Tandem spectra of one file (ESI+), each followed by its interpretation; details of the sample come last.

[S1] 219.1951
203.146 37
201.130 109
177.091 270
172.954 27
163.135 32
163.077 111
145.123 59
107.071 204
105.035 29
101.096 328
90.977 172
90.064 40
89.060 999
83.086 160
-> Likely formula C12H26O3 ([M+H]+, ion C12H27O3+). Likely class: Organooxygen compounds. Confidence 0.93. tR 5.0 min.
Annotated peaks: m/z 83.086 C6H11+ loss of C6H16O3 | m/z 101.096 C6H13O+ loss of C6H14O2 | m/z 107.071 C4H11O3+ loss of C8H16 | m/z 145.123 C8H17O2+ loss of C4H10O
Chance of each structure for C12H26O3 [M+H]+: 49% 1-[2-(2-butoxyethoxy)ethoxy]butane, CCCCOCCOCCOCCCC | 51% other

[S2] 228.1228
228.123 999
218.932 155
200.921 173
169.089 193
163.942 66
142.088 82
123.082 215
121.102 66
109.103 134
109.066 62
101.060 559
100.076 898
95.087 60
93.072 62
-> Ion formula C11H18NO4+; adduct and structure open. Likely class: Carboxylic acids and derivatives. Confidence 0.95. tR 1.9 min.
Annotated peaks: m/z 95.087 C7H11+ loss of C4H7NO4 | m/z 100.076 C5H10NO+ loss of C6H8O3 | m/z 101.060 C5H9O2+ loss of C6H9NO2 | m/z 109.066 C7H9O+ loss of C4H9NO3 | m/z 121.102 C9H13+ loss of C2H5NO4 | m/z 142.088 C7H12NO2+ loss of C4H6O2 | m/z 228.123 C11H18NO4+ (precursor)

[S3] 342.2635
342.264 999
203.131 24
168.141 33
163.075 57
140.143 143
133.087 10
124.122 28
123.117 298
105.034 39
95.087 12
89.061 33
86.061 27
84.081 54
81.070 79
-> Ion formula C19H36NO4+; adduct and structure open. Likely class: Fatty Acyls. Confidence 1.00. tR 3.2 min.
Annotated peaks: m/z 81.070 C6H9+ | m/z 84.081 C5H10N+ | m/z 105.034 C7H5O+ | m/z 123.117 C9H15+ | m/z 140.143 C9H18N+ | m/z 163.075 C10H11O2+ loss of C9H25NO2 | m/z 342.264 C19H36NO4+ (precursor)

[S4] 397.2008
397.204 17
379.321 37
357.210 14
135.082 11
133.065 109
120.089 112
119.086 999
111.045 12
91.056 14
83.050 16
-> Ion formula C24H29O5+; adduct and structure open. Confidence 0.96. tR 4.9 min.
Annotated peaks: m/z 119.086 C9H11+ | m/z 133.065 C9H9O+ | m/z 397.204 C24H29O5+ (precursor)
Chance of each structure for C24H30O6 [M+H-H2O]+: 21% Dimethyldibenzylidene sorbitol, Cc1ccc(C2OC3COC(c4ccc(C)c(C)c4)OC3C(C(O)CO)O2)cc1C | 7% Cc1ccc(C)c(C2OC3COC(c4cc(C)ccc4C)OC3C(C(O)CO)O2)c1 | 72% other

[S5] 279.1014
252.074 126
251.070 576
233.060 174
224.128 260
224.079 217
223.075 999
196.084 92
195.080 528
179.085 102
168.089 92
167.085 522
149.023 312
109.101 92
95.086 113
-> Likely formula C18H14O3 ([M+H]+, ion C18H15O3+). Confidence 0.94. tR 5.2 min.
Annotated peaks: m/z 149.023 C8H5O3+ loss of C10H10 | m/z 167.085 C13H11+ loss of C5H4O3 | m/z 179.085 C14H11+ loss of C4H4O3 | m/z 195.080 C14H11O+ loss of C4H4O2 | m/z 223.075 C15H11O2+ loss of C3H4O | m/z 233.060 C16H9O2+ loss of C2H6O | m/z 251.070 C16H11O3+ loss of C2H4
Chance of each structure for C18H14O3 [M+H]+: 34% 2-ethoxy-3-phenylnaphthalene-1,4-dione, CCOC1=C(c2ccccc2)C(=O)c2ccccc2C1=O | 12% 2-ethoxy-6-phenylnaphthalene-1,4-dione, CCOC1=CC(=O)c2cc(-c3ccccc3)ccc2C1=O | 5% 2-(4-ethoxyphenyl)naphthalene-1,4-dione, CCOc1ccc(C2=CC(=O)c3ccccc3C2=O)cc1 | 3% 2-ethoxy-5-phenylnaphthalene-1,4-dione, CCOC1=CC(=O)c2c(cccc2-c2ccccc2)C1=O | 46% other

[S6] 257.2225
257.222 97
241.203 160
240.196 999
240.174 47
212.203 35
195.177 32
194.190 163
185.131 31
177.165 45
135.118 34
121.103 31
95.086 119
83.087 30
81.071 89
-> Ion formula C14H29N2O2+; adduct and structure open. This ion alone may not settle the call. Confidence 0.91. tR 3.5 min.
Annotated peaks: m/z 95.086 C7H11+ loss of C7H18N2O2 | m/z 177.165 C13H21+ loss of CH8N2O2 | m/z 194.190 C13H24N+ loss of CH5NO2 | m/z 240.196 C14H26NO2+ loss of NH3 | m/z 257.222 C14H29N2O2+ (precursor)

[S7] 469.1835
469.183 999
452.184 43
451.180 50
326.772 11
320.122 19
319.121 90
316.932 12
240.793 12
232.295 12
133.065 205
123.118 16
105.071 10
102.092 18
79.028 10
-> Ion formula C24H30NaO8+; adduct and structure open. This ion alone may not settle the call. Confidence 0.93. tR 4.1 min.
Annotated peaks: m/z 123.118 C9H15+ | m/z 133.065 C9H9O+ | m/z 452.184 C24H29NaO7+• | m/z 469.183 C24H30NaO8+ (precursor)

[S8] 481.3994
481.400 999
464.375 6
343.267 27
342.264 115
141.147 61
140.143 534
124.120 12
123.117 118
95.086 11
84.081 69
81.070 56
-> Tentative: Bis(2,2,6,6-tetramethyl-4-piperidyl)sebacate (C28H52N2O4, [M+H]+), CC1(C)CC(OC(=O)CCCCCCCCC(=O)OC2CC(C)(C)NC(C)(C)C2)CC(C)(C)N1, or a close isomer. (Fatty Acyls). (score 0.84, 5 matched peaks). tR 3.2 min.
Annotated peaks: m/z 81.070 C6H9+ | m/z 84.081 C5H10N+ | m/z 123.117 C9H15+ | m/z 140.143 C9H18N+ | m/z 342.264 C19H36NO4+ loss of C9H17N | m/z 481.400 C28H53N2O4+ (precursor)

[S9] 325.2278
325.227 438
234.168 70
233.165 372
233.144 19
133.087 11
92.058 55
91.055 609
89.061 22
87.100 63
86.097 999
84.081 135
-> Ion formula C21H29N2O+; adduct and structure open. Likely class: Carboxylic acids and derivatives. Confidence 1.00. tR 3.5 min.
Annotated peaks: m/z 84.081 C5H10N+ | m/z 86.097 C5H12N+ | m/z 91.055 C7H7+ | m/z 233.165 C14H21N2O+ loss of C7H8 | m/z 325.227 C21H29N2O+ (precursor)

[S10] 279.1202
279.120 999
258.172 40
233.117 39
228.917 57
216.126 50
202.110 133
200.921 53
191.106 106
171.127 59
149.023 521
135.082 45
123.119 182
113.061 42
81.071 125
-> Likely formula C13H20O5 ([M+Na]+, ion C13H20NaO5+). This ion alone may not settle the call. Confidence 0.90. tR 2.6 min.
Annotated peaks: m/z 113.061 C6H9O2+ loss of C7H11NaO3 | m/z 135.082 C9H11O+ loss of C4H9NaO4 | m/z 149.023 C8H5O3+ loss of C5H15NaO2 | m/z 191.106 C12H15O2+ loss of CH5NaO3 | m/z 279.120 C13H20NaO5+ (precursor)

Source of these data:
Listed for the study as a whole: Homo sapiens, environmental samples
MS platform: Orbitrap (Q-Exactive)
Study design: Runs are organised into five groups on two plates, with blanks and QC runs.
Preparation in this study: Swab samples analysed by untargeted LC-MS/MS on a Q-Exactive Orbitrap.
Material: swab
Accession: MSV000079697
